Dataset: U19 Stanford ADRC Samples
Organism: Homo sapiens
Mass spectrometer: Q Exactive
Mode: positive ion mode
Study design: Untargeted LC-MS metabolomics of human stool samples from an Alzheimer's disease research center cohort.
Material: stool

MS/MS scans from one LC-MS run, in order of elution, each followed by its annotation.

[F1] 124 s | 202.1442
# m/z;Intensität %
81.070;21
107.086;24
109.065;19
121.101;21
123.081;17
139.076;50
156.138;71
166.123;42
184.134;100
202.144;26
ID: C10H20NO3+; most likely C10H19NO3 as [M+H]+. No structure assigned.
Peak formulas, by exact mass: 202.144 C10H20NO3+ (precursor); 184.134 C10H18NO2+ (loss of H2O); 166.123 C10H16NO+ (loss of 2 H2O); 156.138 C9H18NO+ (loss of CH2O2); 139.076 C8H11O2+ (loss of C2H9NO); 123.081 C8H11O+ (loss of C2H9NO2); 121.101 C9H13+ (loss of CH7NO3); 109.065 C7H9O+ (loss of C3H11NO2); 107.086 C8H11+ (loss of C2H9NO3); 81.070 C6H9+

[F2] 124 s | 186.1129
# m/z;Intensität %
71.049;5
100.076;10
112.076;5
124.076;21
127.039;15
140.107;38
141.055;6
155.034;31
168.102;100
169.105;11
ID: Ion formula C9H16NO3+; adduct and structure open.
Peak formulas, by exact mass: 168.102 C9H14NO2+ (loss of H2O); 141.055 C7H9O3+ (loss of C2H7N); 140.107 C8H14NO+ (loss of CH2O2); 127.039 C6H7O3+ (loss of C3H9N); 124.076 C7H10NO+ (loss of C2H6O2); 112.076 C6H10NO+ (loss of C3H6O2); 100.076 C5H10NO+ (loss of C4H6O2); 71.049 C4H7O+

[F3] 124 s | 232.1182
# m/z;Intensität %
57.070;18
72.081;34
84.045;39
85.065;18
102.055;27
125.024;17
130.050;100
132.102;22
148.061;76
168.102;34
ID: C10H18NO5+; most likely C10H17NO5 as [M+H]+. No structure assigned.
Peak formulas, by exact mass: 168.102 C9H14NO2+ (loss of CH2O2 + H2O); 148.061 C5H10NO4+ (loss of C5H8O); 132.102 C6H14NO2+; 130.050 C5H8NO3+; 125.024 C6H5O3+; 102.055 C4H8NO2+; 85.065 C5H9O+; 84.045 C4H6NO+; 72.081 C4H10N+; 57.070 C4H9+
Ranked candidates for C10H17NO5 [M+H]+: CC(C)CC(=O)NC(CCC(=O)O)C(=O)O: 0.10; not listed: 0.90

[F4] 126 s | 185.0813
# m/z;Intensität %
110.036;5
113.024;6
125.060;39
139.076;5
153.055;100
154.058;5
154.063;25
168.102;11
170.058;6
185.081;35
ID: Ion formula C9H13O4+; adduct and structure open.
Peak formulas, by exact mass: 185.081 C9H13O4+ (precursor); 154.063 C8H10O3+•; 153.055 C8H9O3+ (loss of CH4O); 139.076 C8H11O2+ (loss of CH2O2); 125.060 C7H9O2+ (loss of C2H4O2); 113.024 C5H5O3+ (loss of C4H8O)

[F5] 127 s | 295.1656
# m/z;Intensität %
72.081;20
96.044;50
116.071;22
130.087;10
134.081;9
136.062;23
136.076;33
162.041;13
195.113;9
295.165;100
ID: Ion formula C15H23N2O4+; adduct and structure open. Likely class: Carboxylic acids and derivatives.
Peak formulas, by exact mass: 295.165 C15H23N2O4+ (precursor); 195.113 C10H15N2O2+; 136.076 C8H10NO+; 134.081 C5H12NO3+; 130.087 C6H12NO2+; 116.071 C5H10NO2+; 96.044 C5H6NO+; 72.081 C4H10N+

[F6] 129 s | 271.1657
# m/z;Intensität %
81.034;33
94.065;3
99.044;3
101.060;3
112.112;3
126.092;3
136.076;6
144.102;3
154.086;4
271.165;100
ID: Ion formula probably C13H23N2O4+.
Peak formulas, by exact mass: 271.165 C13H23N2O4+ (precursor); 154.086 C8H12NO2+; 144.102 C7H14NO2+; 136.076 C8H10NO+; 126.092 C7H12NO+; 112.112 C7H14N+; 101.060 C5H9O2+; 99.044 C5H7O2+; 94.065 C6H8N+; 81.034 C5H5O+

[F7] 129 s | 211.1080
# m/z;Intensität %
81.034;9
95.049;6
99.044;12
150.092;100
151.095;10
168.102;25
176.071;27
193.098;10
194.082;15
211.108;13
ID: C10H15N2O3+; most likely C10H14N2O3 as [M+H]+. No structure assigned.
Peak formulas, by exact mass: 211.108 C10H15N2O3+ (precursor); 194.082 C10H12NO3+ (loss of NH3); 193.098 C10H13N2O2+ (loss of H2O); 176.071 C10H10NO2+ (loss of H2O + NH3); 168.102 C9H14NO2+ (loss of HNCO); 150.092 C9H12NO+ (loss of CH3NO2); 99.044 C5H7O2+; 95.049 C6H7O+; 81.034 C5H5O+

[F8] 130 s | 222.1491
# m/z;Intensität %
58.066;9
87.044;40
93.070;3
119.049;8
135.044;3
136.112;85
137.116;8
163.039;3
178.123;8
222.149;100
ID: Ion formula C13H20NO2+; adduct and structure open.
Peak formulas, by exact mass: 222.149 C13H20NO2+ (precursor); 178.123 C11H16NO+ (loss of C2H4O); 136.112 C9H14N+ (loss of C4H6O2); 119.049 C8H7O+; 87.044 C4H7O2+; 58.066 C3H8N+
